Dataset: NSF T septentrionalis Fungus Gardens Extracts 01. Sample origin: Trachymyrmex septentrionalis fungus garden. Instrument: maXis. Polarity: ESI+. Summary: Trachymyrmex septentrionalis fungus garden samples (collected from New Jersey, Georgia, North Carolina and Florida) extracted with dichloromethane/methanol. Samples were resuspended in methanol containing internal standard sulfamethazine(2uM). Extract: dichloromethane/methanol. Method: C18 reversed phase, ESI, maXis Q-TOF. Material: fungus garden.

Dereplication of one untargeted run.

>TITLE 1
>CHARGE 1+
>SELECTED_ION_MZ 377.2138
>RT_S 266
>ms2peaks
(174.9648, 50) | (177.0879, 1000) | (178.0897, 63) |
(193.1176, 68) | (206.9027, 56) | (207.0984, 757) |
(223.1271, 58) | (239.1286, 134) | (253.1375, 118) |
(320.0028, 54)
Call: [M+H]+ of C14H28N6O6; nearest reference COCN(CO)c1nc(N(COC)COC)nc(N(COC)COC)n1, or a close isomer.
Assigned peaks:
- 177.0879 C7H9N6+
- 207.0984 C8H11N6O+

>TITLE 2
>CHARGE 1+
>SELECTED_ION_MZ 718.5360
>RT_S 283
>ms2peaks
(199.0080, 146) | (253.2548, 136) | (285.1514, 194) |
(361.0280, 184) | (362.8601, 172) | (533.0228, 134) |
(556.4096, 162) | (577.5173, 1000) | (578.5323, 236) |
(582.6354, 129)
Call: [M+H]+ of PE 34:1, C39H76NO8P (rule-based lipid annotation).
Assigned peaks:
- 577.5173 C37H69O4+

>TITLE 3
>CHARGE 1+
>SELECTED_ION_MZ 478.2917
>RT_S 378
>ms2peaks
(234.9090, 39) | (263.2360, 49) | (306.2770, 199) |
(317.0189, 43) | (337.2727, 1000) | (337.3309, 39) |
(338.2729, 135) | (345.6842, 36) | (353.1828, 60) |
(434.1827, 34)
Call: Level 3: LPE 18:2 | C23H44NO7P | [M+H]+.
Assigned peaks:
- 263.2360 C18H31O+
- 337.2727 C21H37O3+

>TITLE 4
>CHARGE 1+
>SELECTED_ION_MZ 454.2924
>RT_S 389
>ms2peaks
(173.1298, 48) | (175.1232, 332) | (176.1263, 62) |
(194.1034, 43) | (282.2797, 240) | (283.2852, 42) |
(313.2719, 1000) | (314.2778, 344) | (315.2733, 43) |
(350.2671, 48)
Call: LPE 16:0, C21H44NO7P, [M+H]+; lysophosphatidylethanolamine by its class-specific fragments.
Assigned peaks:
- 282.2797 C18H36NO+
- 350.2671 C21H36NO3+

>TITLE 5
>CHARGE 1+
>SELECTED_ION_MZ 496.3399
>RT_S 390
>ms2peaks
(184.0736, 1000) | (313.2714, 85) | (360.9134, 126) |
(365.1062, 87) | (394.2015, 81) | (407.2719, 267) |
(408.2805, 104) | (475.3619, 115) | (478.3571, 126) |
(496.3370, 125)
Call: Composition C24H51NO7P+; not identified further. Class: Glycerophospholipids. Estimated probability 0.91.
Assigned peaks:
- 184.0736 C5H15NO4P+
- 407.2719 C24H40O3P+ loss of H11NO4
- 496.3370 C24H51NO7P+ precursor
